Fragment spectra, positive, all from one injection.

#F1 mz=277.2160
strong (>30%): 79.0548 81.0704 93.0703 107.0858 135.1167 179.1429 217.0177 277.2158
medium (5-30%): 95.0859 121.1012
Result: Ion formula C18H29O2+; adduct and structure open. (p = 1.00). RT = 17.3 min.
Peak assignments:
  277.2158 precursor
  179.1429 C12H19O+
  135.1167 C10H15+
  121.1012 C9H13+
  107.0858 C8H11+
  95.0859 C7H11+
  93.0703 C7H9+
  81.0704 C6H9+
  79.0548 C6H7+

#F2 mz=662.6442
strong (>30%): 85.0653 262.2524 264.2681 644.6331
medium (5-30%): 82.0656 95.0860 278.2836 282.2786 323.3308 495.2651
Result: Level 3: Cer 43:2;O2 | C43H83NO3 | [M+H]+. Only the total of carbons and double bonds is known. RT = 16.9 min.
Peak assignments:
  323.3308 C22H43O+
  95.0860 C7H11+
  85.0653 C5H9O+
  82.0656 C5H8N+

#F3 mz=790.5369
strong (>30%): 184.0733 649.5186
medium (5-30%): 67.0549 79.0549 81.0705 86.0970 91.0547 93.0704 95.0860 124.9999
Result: Ion formula C45H77NO8P+; adduct and structure open. Likely class: Glycerophospholipids. (p = 1.00). RT = 13.9 min.
Peak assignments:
  184.0733 C5H15NO4P+
  124.9999 C2H6O4P+
  95.0860 C7H11+
  93.0704 C7H9+
  91.0547 C7H7+
  86.0970 C5H12N+
  81.0705 C6H9+
  79.0549 C6H7+
  67.0549 C5H7+

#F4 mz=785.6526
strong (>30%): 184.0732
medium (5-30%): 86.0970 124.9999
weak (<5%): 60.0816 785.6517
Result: [M+H]+ of SM 40:2;O2, C45H89N2O6P (rule-based lipid annotation). RT = 15.4 min.
Peak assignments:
  785.6517 precursor
  184.0732 C5H15NO4P+
  124.9999 C2H6O4P+
  86.0970 C5H12N+

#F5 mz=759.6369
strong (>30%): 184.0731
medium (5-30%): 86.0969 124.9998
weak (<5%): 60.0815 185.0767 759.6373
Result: Level 3: SM 38:1;O2 | C43H87N2O6P | [M+H]+. RT = 15.4 min.
Peak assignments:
  759.6373 precursor
  184.0731 C5H15NO4P+
  124.9998 C2H6O4P+
  86.0969 C5H12N+

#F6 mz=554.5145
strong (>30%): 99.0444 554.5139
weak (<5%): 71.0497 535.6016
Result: Formula only (level 4): ion C34H68NO4+; adduct uncertain. RT = 13.3 min.
Peak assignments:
  554.5139 precursor
  99.0444 C5H7O2+
  71.0497 C4H7O+

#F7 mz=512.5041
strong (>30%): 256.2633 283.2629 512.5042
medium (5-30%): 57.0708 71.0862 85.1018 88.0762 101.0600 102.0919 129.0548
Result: Ion formula C32H66NO3+; adduct and structure open. Likely class: Fatty Acyls. (p = 0.99). RT = 12.2 min.
Peak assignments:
  512.5042 precursor
  256.2633 C16H34NO+
  129.0548 C6H9O3+
  101.0600 C5H9O2+
  85.1018 C6H13+
  71.0862 C5H11+
  57.0708 C4H9+

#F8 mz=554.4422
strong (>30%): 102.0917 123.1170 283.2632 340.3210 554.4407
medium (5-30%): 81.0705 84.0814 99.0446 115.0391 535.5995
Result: Ion formula C32H60NO6+; adduct and structure open. Likely class: Fatty Acyls. (p = 0.96). RT = 10.6 min.
Peak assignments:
  554.4407 precursor
  340.3210 C21H42NO2+
  283.2632 C18H35O2+
  123.1170 C9H15+
  115.0391 C5H7O3+
  102.0917 C5H12NO+
  99.0446 C5H7O2+
  84.0814 C5H10N+
  81.0705 C6H9+

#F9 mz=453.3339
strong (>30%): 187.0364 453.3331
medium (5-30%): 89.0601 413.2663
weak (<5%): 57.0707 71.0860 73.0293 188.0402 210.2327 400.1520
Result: Ion formula C28H46NaO3+; adduct and structure open. This ion alone may not settle the call. (p = 0.95). RT = 10.6 min.
Peak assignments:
  453.3331 precursor
  187.0364 C9H8NaO3+

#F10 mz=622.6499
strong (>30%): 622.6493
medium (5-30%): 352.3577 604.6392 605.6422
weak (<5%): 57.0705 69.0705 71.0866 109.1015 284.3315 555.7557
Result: Ion formula C41H84NO2+; adduct and structure open. Likely class: Fatty Acyls. (p = 0.99). RT = 9.4 min.
Peak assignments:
  622.6493 precursor
  604.6392 C41H82NO+
  352.3577 C23H46NO+
  284.3315 C19H42N+
  109.1015 C8H13+
  71.0866 C5H11+
  69.0705 C5H9+
  57.0705 C4H9+

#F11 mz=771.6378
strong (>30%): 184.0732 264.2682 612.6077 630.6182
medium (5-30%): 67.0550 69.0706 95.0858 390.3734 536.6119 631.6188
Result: Ion formula C44H88N2O6P+; adduct and structure open. Likely class: Organic phosphoric acids and derivatives. (p = 0.98). RT = 16.0 min.
Peak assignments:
  630.6182 C42H80NO2+
  390.3734 C26H48NO+
  184.0732 C5H15NO4P+
  95.0858 C7H11+
  69.0706 C5H9+
  67.0550 C5H7+

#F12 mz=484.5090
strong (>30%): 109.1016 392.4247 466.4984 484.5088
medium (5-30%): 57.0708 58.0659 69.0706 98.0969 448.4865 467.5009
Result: Ion C31H66NO2+, likely [M+H]+ of C31H65NO2; structure open. (p = 0.90). RT = 8.7 min.
Peak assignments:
  484.5088 precursor
  466.4984 C31H64NO+
  109.1016 C8H13+
  98.0969 C6H12N+
  69.0706 C5H9+
  58.0659 C3H8N+
  57.0708 C4H9+

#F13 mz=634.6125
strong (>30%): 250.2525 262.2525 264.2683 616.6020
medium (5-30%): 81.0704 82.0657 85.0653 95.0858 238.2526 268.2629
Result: ceramide; Cer 41:2;O2; C41H79NO3; [M+H]+. RT = 16.4 min.
Peak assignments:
  95.0858 C7H11+
  85.0653 C5H9O+
  82.0657 C5H8N+
  81.0704 C6H9+

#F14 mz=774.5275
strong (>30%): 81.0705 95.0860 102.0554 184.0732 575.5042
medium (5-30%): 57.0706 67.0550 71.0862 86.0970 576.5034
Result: Ion C41H77NO10P+, likely [M+H]+ of C41H76NO10P; structure open. (p = 0.97). RT = 12.5 min.
Chance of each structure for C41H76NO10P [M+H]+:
  0.30 CCCCCC=CCC=CCCCCCCCC(=O)OC(COC(=O)CCCCCCCCCCCCCCC)COP(=O)(O)OCCNCC(=O)O
  0.03 CCCCCC=CCC=CCCCCCCCC(=O)OCC(COP(=O)(O)OCCNCC(=O)O)OC(=O)CCCCCCCCCCCCCCC (in silico)
  0.67 other
Peak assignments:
  575.5042 C37H67O4+
  184.0732 C5H15NO4P+
  102.0554 C4H8NO2+
  95.0860 C7H11+
  86.0970 C5H12N+
  81.0705 C6H9+
  71.0862 C5H11+
  67.0550 C5H7+
  57.0706 C4H9+

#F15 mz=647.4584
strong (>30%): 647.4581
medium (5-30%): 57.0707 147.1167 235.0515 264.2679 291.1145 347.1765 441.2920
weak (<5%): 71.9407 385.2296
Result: Ion C42H64O3P+, likely [M+H]+ of C42H63O3P; structure open. Likely class: Benzene and substituted derivatives. (p = 0.95). RT = 16.6 min.
Chance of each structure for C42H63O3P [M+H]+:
  0.30 Irgafos 168, CC(C)(C)c1ccc(OP(Oc2ccc(C(C)(C)C)cc2C(C)(C)C)Oc2ccc(C(C)(C)C)cc2C(C)(C)C)c(C(C)(C)C)c1
  0.07 tris(3,5-ditert-butylphenyl) phosphite, CC(C)(C)c1cc(OP(Oc2cc(C(C)(C)C)cc(C(C)(C)C)c2)Oc2cc(C(C)(C)C)cc(C(C)(C)C)c2)cc(C(C)(C)C)c1
  0.63 other
Peak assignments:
  647.4581 precursor
  291.1145 C16H20O3P+
  147.1167 C11H15+
  57.0707 C4H9+

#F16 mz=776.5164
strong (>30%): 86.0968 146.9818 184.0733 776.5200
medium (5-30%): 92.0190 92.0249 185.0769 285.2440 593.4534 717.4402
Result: Ion formula C42H76NNaO8P+; adduct and structure open. Likely class: Glycerophospholipids. (p = 0.99). RT = 11.1 min.
Peak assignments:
  776.5200 precursor
  285.2440 C17H33O3+
  146.9818 C2H5NaO4P+
  86.0968 C5H12N+

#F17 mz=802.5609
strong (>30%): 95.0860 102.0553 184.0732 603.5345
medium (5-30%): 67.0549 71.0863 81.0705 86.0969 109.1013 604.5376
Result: Ion C43H81NO10P+, likely [M+H]+ of C43H80NO10P; structure open. Likely class: Glycerophospholipids. (p = 0.93). RT = 14.4 min.
Chance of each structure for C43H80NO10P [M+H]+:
  0.44 CCCCCC=CCC=CCCCCCCCC(=O)OC(COC(=O)CCCCCCCCCCCCCCCCC)COP(=O)(O)OCCNCC(=O)O
  0.07 CCCCCCCCC=CCCCCCCCC(=O)OCC(COP(=O)(O)OCC(NC)C(=O)O)OC(=O)CCCCCCCC=CCCCCCCCC
  0.03 CCCCCCCCC=CCCCCCCCC(=O)OCC(COP(=O)(O)OC(C)C(N)C(=O)O)OC(=O)CCCCCCCC=CCCCCCCCC
  0.03 CCCCCCCCC=CCCCCCCCC(=O)OCC(COP(=O)(O)OCC(N)C(=O)OC)OC(=O)CCCCCCCC=CCCCCCCCC
  0.43 other
Peak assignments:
  603.5345 C39H71O4+
  184.0732 C5H15NO4P+
  109.1013 C8H13+
  102.0553 C4H8NO2+
  95.0860 C7H11+
  86.0969 C5H12N+
  81.0705 C6H9+
  71.0863 C5H11+
  67.0549 C5H7+

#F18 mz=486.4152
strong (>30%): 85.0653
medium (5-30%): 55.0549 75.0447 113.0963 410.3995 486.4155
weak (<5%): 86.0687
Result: Tentative composition C28H56NO5+. (p = 0.60). RT = 14.3 min.
Peak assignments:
  486.4155 precursor
  410.3995 C26H52NO2+
  113.0963 C7H13O+
  85.0653 C5H9O+
  75.0447 C3H7O2+
  55.0549 C4H7+

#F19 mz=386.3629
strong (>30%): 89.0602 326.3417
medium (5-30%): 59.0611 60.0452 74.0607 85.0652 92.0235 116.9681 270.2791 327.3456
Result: Ion formula C23H48NO3+; adduct and structure open. (p = 0.95). RT = 9.4 min.
Peak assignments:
  326.3417 C21H44NO+
  270.2791 C17H36NO+
  85.0652 C5H9O+
  74.0607 C3H8NO+
  60.0452 C2H6NO+

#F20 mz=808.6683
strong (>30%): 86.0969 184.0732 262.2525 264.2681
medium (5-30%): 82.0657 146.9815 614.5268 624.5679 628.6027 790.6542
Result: [M+H]+ of HexCer 42:3;O2, C48H89NO8 (rule-based lipid annotation). Sum composition; the individual chains are not resolved. RT = 15.6 min.
Peak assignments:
  614.5268 C40H70O4+•
  82.0657 C5H8N+

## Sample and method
Source: Homo sapiens
Acquired on: Q-Exactive MS
Study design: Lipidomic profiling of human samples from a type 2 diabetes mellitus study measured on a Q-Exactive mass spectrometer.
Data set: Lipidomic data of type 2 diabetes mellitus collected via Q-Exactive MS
